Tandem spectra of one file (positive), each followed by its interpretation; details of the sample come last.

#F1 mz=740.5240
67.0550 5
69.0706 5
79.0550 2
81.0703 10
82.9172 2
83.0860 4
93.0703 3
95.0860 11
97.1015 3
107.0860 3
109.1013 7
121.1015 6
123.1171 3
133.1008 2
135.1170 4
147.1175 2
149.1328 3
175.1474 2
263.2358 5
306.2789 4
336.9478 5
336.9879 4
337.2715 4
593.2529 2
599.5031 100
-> PE 36:4, C41H74NO8P, [M+H]+; phosphatidylethanolamine by its class-specific fragments. Only the total of carbons and double bonds is known. Retention time: 6.5 min.
Fragment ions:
  599.5031 C39H67O4+
  306.2789 C20H36NO+
  121.1015 C9H13+
  109.1013 C8H13+
  95.0860 C7H11+
  83.0860 C6H11+
  81.0703 C6H9+
  69.0706 C5H9+
  67.0550 C5H7+

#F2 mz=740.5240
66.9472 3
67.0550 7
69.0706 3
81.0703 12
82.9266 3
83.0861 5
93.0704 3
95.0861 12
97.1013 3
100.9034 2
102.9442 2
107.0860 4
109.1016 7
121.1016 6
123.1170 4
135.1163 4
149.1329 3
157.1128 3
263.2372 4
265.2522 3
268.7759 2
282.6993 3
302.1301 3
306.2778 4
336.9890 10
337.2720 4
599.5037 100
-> phosphatidylethanolamine; PE 36:4; C41H74NO8P; [M+H]+. Retention time: 6.3 min.
Fragment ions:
  599.5037 C39H67O4+
  263.2372 C18H31O+
  135.1163 C10H15+
  123.1170 C9H15+
  121.1016 C9H13+
  109.1016 C8H13+
  95.0861 C7H11+
  83.0861 C6H11+
  81.0703 C6H9+
  67.0550 C5H7+

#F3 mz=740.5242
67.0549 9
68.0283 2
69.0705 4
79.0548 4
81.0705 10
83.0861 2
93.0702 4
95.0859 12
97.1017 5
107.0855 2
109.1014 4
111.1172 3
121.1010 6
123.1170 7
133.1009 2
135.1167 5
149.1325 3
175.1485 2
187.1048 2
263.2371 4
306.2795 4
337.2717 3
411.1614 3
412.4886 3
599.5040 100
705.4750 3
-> Fragments are those of a phosphatidylethanolamine. Mass fits PE 36:4, C41H74NO8P, as [M+H]+. Retention time: 6.3 min.
Fragment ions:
  599.5040 C39H67O4+
  263.2371 C18H31O+
  135.1167 C10H15+
  123.1170 C9H15+
  121.1010 C9H13+
  109.1014 C8H13+
  97.1017 C7H13+
  95.0859 C7H11+
  81.0705 C6H9+
  69.0705 C5H9+
  67.0549 C5H7+

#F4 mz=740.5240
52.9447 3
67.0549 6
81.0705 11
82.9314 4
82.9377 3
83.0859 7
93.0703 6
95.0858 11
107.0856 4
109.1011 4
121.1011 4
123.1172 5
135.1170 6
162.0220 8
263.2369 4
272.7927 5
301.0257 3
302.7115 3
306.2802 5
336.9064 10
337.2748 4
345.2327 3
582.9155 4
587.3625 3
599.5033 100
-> phosphatidylethanolamine; PE 36:4; C41H74NO8P; [M+H]+. Retention time: 6.2 min.
Fragment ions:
  599.5033 C39H67O4+
  306.2802 C20H36NO+
  135.1170 C10H15+
  123.1172 C9H15+
  109.1011 C8H13+
  107.0856 C8H11+
  95.0858 C7H11+
  93.0703 C7H9+
  83.0859 C6H11+
  81.0705 C6H9+
  67.0549 C5H7+

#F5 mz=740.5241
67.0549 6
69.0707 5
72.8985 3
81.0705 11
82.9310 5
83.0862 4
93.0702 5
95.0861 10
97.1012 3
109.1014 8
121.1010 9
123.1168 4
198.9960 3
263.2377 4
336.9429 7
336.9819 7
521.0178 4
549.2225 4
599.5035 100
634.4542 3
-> [M+H]+ of PE 36:4, C41H74NO8P (rule-based lipid annotation). Sum composition; the individual chains are not resolved. Retention time: 6.2 min.
Fragment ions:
  599.5035 C39H67O4+
  123.1168 C9H15+
  121.1010 C9H13+
  109.1014 C8H13+
  95.0861 C7H11+
  93.0702 C7H9+
  81.0705 C6H9+
  69.0707 C5H9+
  67.0549 C5H7+

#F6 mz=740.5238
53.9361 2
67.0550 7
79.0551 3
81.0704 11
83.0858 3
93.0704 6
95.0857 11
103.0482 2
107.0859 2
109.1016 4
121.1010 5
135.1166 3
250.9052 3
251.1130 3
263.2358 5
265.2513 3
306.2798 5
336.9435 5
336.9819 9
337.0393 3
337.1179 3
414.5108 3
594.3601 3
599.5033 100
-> Lipid: PE 36:4 (C41H74NO8P, [M+H]+). Only the total of carbons and double bonds is known. Retention time: 6.3 min.
Fragment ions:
  599.5033 C39H67O4+
  306.2798 C20H36NO+
  121.1010 C9H13+
  95.0857 C7H11+
  93.0704 C7H9+
  81.0704 C6H9+
  67.0550 C5H7+

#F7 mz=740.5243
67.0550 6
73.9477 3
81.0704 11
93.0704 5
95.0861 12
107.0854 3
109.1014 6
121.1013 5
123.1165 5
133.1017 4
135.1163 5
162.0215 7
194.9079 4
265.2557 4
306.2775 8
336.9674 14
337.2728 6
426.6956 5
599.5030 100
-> Lipid: PE 36:4 (C41H74NO8P, [M+H]+). Only the total of carbons and double bonds is known. Retention time: 6.2 min.
Fragment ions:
  599.5030 C39H67O4+
  337.2728 C21H37O3+
  135.1163 C10H15+
  123.1165 C9H15+
  121.1013 C9H13+
  109.1014 C8H13+
  95.0861 C7H11+
  93.0704 C7H9+
  81.0704 C6H9+
  67.0550 C5H7+

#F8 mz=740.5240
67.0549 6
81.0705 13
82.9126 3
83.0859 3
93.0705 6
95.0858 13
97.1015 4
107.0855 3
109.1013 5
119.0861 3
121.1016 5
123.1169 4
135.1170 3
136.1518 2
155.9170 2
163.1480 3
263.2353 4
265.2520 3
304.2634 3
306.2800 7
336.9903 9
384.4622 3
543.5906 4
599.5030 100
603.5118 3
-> Fragments are those of a phosphatidylethanolamine. Mass fits PE 36:4, C41H74NO8P, as [M+H]+. Retention time: 6.3 min.
Fragment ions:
  599.5030 C39H67O4+
  306.2800 C20H36NO+
  121.1016 C9H13+
  109.1013 C8H13+
  95.0858 C7H11+
  93.0705 C7H9+
  81.0705 C6H9+
  67.0549 C5H7+

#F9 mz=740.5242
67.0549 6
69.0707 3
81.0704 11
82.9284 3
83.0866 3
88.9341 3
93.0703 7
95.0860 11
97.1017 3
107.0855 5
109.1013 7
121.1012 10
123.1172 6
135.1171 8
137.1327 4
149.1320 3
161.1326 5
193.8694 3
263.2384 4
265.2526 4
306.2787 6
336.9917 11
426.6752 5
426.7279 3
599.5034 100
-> Fragments are those of a phosphatidylethanolamine. Mass fits PE 36:4, C41H74NO8P, as [M+H]+. Only the total of carbons and double bonds is known. Retention time: 6.3 min.
Fragment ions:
  599.5034 C39H67O4+
  306.2787 C20H36NO+
  265.2526 C18H33O+
  161.1326 C12H17+
  137.1327 C10H17+
  135.1171 C10H15+
  123.1172 C9H15+
  121.1012 C9H13+
  109.1013 C8H13+
  107.0855 C8H11+
  95.0860 C7H11+
  93.0703 C7H9+
  81.0704 C6H9+
  67.0549 C5H7+

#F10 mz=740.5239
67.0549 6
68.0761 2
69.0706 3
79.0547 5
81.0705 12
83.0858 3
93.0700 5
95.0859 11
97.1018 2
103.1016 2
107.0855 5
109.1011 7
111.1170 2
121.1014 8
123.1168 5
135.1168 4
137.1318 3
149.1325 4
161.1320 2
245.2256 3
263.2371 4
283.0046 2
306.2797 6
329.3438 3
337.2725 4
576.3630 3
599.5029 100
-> Fragments are those of a phosphatidylethanolamine. Mass fits PE 36:4, C41H74NO8P, as [M+H]+. Only the total of carbons and double bonds is known. Retention time: 6.3 min.
Fragment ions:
  599.5029 C39H67O4+
  306.2797 C20H36NO+
  263.2371 C18H31O+
  135.1168 C10H15+
  123.1168 C9H15+
  121.1014 C9H13+
  109.1011 C8H13+
  107.0855 C8H11+
  95.0859 C7H11+
  93.0700 C7H9+
  81.0705 C6H9+
  79.0547 C6H7+
  67.0549 C5H7+

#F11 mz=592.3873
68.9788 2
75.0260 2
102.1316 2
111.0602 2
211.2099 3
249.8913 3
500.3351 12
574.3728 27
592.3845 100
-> Unassigned. Retention time: 6.4 min.

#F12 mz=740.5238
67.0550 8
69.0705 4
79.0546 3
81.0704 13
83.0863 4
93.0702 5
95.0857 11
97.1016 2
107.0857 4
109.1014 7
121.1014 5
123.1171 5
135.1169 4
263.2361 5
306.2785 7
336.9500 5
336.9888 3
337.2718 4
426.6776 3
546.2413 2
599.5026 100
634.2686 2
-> Level 3: PE 36:4 | C41H74NO8P | [M+H]+. Retention time: 6.5 min.
Fragment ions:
  599.5026 C39H67O4+
  306.2785 C20H36NO+
  263.2361 C18H31O+
  123.1171 C9H15+
  121.1014 C9H13+
  109.1014 C8H13+
  95.0857 C7H11+
  93.0702 C7H9+
  83.0863 C6H11+
  81.0704 C6H9+
  67.0550 C5H7+

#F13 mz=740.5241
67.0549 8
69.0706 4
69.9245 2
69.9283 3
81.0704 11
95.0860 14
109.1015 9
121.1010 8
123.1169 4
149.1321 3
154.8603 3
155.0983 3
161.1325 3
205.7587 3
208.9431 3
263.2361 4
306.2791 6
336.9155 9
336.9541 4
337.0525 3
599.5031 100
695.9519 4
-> phosphatidylethanolamine; PE 36:4; C41H74NO8P; [M+H]+. Only the total of carbons and double bonds is known. Retention time: 6.3 min.
Fragment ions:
  599.5031 C39H67O4+
  306.2791 C20H36NO+
  263.2361 C18H31O+
  123.1169 C9H15+
  121.1010 C9H13+
  109.1015 C8H13+
  95.0860 C7H11+
  81.0704 C6H9+
  67.0549 C5H7+

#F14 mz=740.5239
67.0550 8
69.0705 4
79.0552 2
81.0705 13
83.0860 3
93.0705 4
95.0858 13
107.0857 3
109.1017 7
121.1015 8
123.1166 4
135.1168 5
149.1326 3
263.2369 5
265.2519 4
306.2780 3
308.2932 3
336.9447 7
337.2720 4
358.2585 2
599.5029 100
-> Fragments are those of a phosphatidylethanolamine. Mass fits PE 36:4, C41H74NO8P, as [M+H]+. Retention time: 6.4 min.
Fragment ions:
  599.5029 C39H67O4+
  265.2519 C18H33O+
  263.2369 C18H31O+
  135.1168 C10H15+
  121.1015 C9H13+
  109.1017 C8H13+
  95.0858 C7H11+
  93.0705 C7H9+
  81.0705 C6H9+
  69.0705 C5H9+
  67.0550 C5H7+

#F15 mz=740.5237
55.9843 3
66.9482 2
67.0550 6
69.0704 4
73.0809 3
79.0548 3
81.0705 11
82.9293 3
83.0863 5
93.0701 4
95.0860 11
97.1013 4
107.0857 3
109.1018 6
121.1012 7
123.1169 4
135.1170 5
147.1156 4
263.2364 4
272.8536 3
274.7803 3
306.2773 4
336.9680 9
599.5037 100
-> PE 36:4, C41H74NO8P, [M+H]+; phosphatidylethanolamine by its class-specific fragments. Sum composition; the individual chains are not resolved. Retention time: 6.2 min.
Fragment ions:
  599.5037 C39H67O4+
  263.2364 C18H31O+
  135.1170 C10H15+
  121.1012 C9H13+
  109.1018 C8H13+
  95.0860 C7H11+
  93.0701 C7H9+
  83.0863 C6H11+
  81.0705 C6H9+
  69.0704 C5H9+
  67.0550 C5H7+

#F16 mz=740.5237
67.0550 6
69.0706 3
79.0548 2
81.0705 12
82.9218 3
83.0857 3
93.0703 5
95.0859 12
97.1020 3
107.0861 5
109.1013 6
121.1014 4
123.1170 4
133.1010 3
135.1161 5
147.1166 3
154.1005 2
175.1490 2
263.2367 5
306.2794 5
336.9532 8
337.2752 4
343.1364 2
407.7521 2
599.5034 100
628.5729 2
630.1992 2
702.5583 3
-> Fragments are those of a phosphatidylethanolamine. Mass fits PE 36:4, C41H74NO8P, as [M+H]+. Sum composition; the individual chains are not resolved. Retention time: 6.4 min.
Fragment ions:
  599.5034 C39H67O4+
  337.2752 C21H37O3+
  306.2794 C20H36NO+
  263.2367 C18H31O+
  135.1161 C10H15+
  123.1170 C9H15+
  109.1013 C8H13+
  107.0861 C8H11+
  95.0859 C7H11+
  93.0703 C7H9+
  81.0705 C6H9+
  67.0550 C5H7+

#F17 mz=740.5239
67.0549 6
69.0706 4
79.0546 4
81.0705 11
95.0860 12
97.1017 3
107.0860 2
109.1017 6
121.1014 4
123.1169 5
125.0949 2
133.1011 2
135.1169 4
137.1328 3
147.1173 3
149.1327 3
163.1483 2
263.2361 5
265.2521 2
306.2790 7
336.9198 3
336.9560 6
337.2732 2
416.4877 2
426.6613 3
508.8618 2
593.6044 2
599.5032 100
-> [M+H]+ of PE 36:4, C41H74NO8P (rule-based lipid annotation). Sum composition; the individual chains are not resolved. Retention time: 6.4 min.
Fragment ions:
  599.5032 C39H67O4+
  306.2790 C20H36NO+
  263.2361 C18H31O+
  135.1169 C10H15+
  123.1169 C9H15+
  109.1017 C8H13+
  95.0860 C7H11+
  81.0705 C6H9+
  67.0549 C5H7+

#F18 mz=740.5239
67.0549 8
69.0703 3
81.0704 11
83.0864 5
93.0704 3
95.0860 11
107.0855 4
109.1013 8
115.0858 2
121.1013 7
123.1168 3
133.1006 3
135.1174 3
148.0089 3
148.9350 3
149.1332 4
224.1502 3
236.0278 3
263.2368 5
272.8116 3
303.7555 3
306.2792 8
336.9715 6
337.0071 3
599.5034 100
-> phosphatidylethanolamine; PE 36:4; C41H74NO8P; [M+H]+. Only the total of carbons and double bonds is known. Retention time: 6.3 min.
Fragment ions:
  599.5034 C39H67O4+
  306.2792 C20H36NO+
  263.2368 C18H31O+
  121.1013 C9H13+
  109.1013 C8H13+
  95.0860 C7H11+
  83.0864 C6H11+
  81.0704 C6H9+
  67.0549 C5H7+

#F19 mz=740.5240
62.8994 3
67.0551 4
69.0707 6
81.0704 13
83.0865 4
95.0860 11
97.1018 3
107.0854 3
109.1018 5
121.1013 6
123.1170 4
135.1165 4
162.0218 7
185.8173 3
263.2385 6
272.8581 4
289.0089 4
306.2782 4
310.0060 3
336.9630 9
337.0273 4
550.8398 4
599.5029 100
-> PE 36:4, C41H74NO8P, [M+H]+; phosphatidylethanolamine by its class-specific fragments. Sum composition; the individual chains are not resolved. Retention time: 6.2 min.
Fragment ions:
  599.5029 C39H67O4+
  306.2782 C20H36NO+
  263.2385 C18H31O+
  121.1013 C9H13+
  109.1018 C8H13+
  95.0860 C7H11+
  81.0704 C6H9+
  69.0707 C5H9+
  67.0551 C5H7+

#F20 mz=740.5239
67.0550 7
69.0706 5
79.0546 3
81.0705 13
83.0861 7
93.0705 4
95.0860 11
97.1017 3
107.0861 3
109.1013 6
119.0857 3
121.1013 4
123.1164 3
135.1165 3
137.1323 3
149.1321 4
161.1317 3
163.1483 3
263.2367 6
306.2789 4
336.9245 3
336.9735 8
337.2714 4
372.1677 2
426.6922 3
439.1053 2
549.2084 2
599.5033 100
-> Level 3: PE 36:4 | C41H74NO8P | [M+H]+. Sum composition; the individual chains are not resolved. Retention time: 6.4 min.
Fragment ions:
  599.5033 C39H67O4+
  263.2367 C18H31O+
  121.1013 C9H13+
  109.1013 C8H13+
  95.0860 C7H11+
  93.0705 C7H9+
  83.0861 C6H11+
  81.0705 C6H9+
  69.0706 C5H9+
  67.0550 C5H7+

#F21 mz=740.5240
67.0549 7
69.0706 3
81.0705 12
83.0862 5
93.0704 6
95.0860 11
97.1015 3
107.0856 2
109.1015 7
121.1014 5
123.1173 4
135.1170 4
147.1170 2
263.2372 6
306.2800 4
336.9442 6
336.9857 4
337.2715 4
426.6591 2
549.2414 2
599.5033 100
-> [M+H]+ of PE 36:4, C41H74NO8P (rule-based lipid annotation). Retention time: 6.5 min.
Fragment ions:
  599.5033 C39H67O4+
  306.2800 C20H36NO+
  263.2372 C18H31O+
  135.1170 C10H15+
  123.1173 C9H15+
  121.1014 C9H13+
  109.1015 C8H13+
  95.0860 C7H11+
  93.0704 C7H9+
  83.0862 C6H11+
  81.0705 C6H9+
  67.0549 C5H7+

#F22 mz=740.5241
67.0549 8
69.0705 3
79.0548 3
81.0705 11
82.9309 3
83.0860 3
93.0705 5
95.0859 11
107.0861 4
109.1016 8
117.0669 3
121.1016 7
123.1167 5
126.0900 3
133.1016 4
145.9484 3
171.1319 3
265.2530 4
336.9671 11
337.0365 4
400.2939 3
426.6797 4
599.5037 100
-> PE 36:4, C41H74NO8P, [M+H]+; phosphatidylethanolamine by its class-specific fragments. Sum composition; the individual chains are not resolved. Retention time: 6.2 min.
Fragment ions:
  599.5037 C39H67O4+
  133.1016 C10H13+
  123.1167 C9H15+
  121.1016 C9H13+
  109.1016 C8H13+
  107.0861 C8H11+
  95.0859 C7H11+
  93.0705 C7H9+
  81.0705 C6H9+
  67.0549 C5H7+

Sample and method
Organism: Glycine max
Acquired on: Orbitrap Fusion
Setting: botanical garden, adult live plants
Dataset: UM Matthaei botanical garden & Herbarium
